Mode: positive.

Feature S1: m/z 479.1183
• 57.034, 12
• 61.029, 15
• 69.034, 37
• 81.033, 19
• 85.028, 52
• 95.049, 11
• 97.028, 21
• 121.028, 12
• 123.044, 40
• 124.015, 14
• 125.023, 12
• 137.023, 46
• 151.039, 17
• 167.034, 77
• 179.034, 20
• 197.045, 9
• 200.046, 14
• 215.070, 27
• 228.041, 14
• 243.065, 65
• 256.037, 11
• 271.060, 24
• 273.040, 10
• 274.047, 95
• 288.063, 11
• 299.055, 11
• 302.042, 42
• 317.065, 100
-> Main product ions: 317.065 C16H13O7+, 243.065 C14H11O4+, 167.034 C8H7O4+, 85.028 C4H5O2+. Ion formula C22H23O12+; adduct and structure open. Class: Flavonoids.

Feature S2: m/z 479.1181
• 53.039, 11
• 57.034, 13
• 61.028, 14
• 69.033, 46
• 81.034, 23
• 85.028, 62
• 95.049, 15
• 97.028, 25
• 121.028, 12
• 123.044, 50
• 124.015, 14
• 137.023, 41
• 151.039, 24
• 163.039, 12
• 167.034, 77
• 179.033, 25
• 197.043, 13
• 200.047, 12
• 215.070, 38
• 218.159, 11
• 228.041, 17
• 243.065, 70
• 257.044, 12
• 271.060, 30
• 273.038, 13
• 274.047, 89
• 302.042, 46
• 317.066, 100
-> Peaks explained: 317.066 C16H13O7+, 243.065 C14H11O4+, 167.034 C8H7O4+, 123.044 C7H7O2+, 85.028 C4H5O2+, 69.033 C4H5O+. Ion formula C22H23O12+; adduct and structure open. Class: Flavonoids.

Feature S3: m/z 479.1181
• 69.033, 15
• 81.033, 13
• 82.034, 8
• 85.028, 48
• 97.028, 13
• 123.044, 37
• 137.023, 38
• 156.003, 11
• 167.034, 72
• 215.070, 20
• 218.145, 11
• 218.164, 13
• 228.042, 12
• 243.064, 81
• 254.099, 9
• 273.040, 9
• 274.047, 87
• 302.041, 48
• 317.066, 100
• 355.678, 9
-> Peaks explained: 317.066 C16H13O7+, 243.064 C14H11O4+, 167.034 C8H7O4+, 85.028 C4H5O2+. Ion formula C22H23O12+; adduct and structure open. Class: Flavonoids.

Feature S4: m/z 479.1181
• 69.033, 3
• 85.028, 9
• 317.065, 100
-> Assigned ions: 317.065 C16H13O7+, 85.028 C4H5O2+. Ion formula C22H23O12+; adduct and structure open. Class: Flavonoids.

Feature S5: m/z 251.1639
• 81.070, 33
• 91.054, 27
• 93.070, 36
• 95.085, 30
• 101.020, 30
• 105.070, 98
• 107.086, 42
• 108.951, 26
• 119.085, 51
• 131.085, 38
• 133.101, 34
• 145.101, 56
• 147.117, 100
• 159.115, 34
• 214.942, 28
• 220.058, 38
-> Fragments: 147.117 C11H15+, 145.101 C11H13+, 105.070 C8H9+. Ion formula C15H23O3+; adduct and structure open.

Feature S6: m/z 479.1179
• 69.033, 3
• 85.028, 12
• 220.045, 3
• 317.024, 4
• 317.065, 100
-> Main product ions: 317.065 C16H13O7+, 85.028 C4H5O2+. Ion formula C22H23O12+; adduct and structure open. Class: Flavonoids.

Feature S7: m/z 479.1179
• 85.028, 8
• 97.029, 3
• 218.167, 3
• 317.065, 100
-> Main product ions: 317.065 C16H13O7+, 85.028 C4H5O2+. Ion formula C22H23O12+; adduct and structure open. Class: Flavonoids.

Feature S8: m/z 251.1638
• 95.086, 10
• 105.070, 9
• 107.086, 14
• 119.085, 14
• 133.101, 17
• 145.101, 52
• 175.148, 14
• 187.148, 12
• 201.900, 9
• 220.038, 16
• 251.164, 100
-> Main product ions: 175.148 C13H19+, 145.101 C11H13+, 133.101 C10H13+, 107.086 C8H11+. Ion formula C15H23O3+; adduct and structure open.
Chance of each structure for C15H22O3 [M+H]+: Drechslerine F, CC(C)C1CCC2(C)C3COC(=O)C3C1C21CO1, p=13%; Drechslerine B, CC(C)C1CCC2(C)C3=C(C(=O)OC3)C1C2CO, p=6%; CC1CC2OC(=O)C3(C)CCCC(C)(C23)C12CO2, p=4%; none of these, p=77%

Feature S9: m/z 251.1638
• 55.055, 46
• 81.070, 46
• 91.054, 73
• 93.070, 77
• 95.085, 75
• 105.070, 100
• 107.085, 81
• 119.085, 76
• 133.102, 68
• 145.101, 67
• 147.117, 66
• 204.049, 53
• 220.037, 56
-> Fragment formulas: 119.085 C9H11+, 107.085 C8H11+, 105.070 C8H9+, 93.070 C7H9+. Ion formula C15H23O3+; adduct and structure open.

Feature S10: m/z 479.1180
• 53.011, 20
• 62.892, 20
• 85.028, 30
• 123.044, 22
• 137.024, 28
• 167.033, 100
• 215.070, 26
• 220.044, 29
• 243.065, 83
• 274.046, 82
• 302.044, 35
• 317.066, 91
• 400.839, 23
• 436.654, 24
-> Assigned ions: 317.066 C16H13O7+, 167.033 C8H7O4+. Ion formula C22H23O12+; adduct and structure open. Class: Flavonoids.

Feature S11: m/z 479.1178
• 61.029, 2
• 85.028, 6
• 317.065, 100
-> Peaks explained: 317.065 C16H13O7+, 85.028 C4H5O2+. Ion formula C22H23O12+; adduct and structure open. Class: Flavonoids.

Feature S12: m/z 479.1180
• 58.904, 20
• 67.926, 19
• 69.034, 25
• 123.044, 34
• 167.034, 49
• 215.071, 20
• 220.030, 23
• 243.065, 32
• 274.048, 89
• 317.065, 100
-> Main product ions: 317.065 C16H13O7+, 243.065 C14H11O4+, 167.034 C8H7O4+, 123.044 C7H7O2+. Ion formula C22H23O12+; adduct and structure open. Class: Flavonoids.

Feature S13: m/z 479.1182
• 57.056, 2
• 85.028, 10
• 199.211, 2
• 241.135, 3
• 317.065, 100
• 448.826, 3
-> Main product ions: 317.065 C16H13O7+, 85.028 C4H5O2+. Ion formula C22H23O12+; adduct and structure open. Class: Flavonoids.

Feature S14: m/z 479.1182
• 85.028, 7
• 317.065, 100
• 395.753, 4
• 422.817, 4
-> Assigned ions: 317.065 C16H13O7+, 85.028 C4H5O2+. Ion formula C22H23O12+; adduct and structure open.

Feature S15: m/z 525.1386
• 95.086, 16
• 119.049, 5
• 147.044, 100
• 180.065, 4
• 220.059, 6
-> Ion formula C27H25O11+; adduct and structure open. Another ion of the same compound would help confirm this.

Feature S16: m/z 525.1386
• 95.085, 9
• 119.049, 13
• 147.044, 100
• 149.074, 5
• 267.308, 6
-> Ion formula C27H25O11+; adduct and structure open. Another ion of the same compound would help confirm this.

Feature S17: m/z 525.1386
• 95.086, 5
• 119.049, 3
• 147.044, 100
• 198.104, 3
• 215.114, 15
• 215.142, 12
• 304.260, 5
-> Ion formula C27H25O11+; adduct and structure open. Another ion of the same compound would help confirm this.

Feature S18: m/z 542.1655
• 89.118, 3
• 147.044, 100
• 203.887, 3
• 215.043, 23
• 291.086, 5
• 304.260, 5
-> Fragments: 291.086 C15H15O6+, 147.044 C9H7O2+. Ion formula C27H28NO11+; adduct and structure open.

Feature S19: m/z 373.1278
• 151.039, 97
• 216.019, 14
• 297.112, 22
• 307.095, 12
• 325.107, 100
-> Fragments: 325.107 C19H17O5+, 297.112 C18H17O4+, 151.039 C8H7O3+. Ion formula C20H21O7+; adduct and structure open.
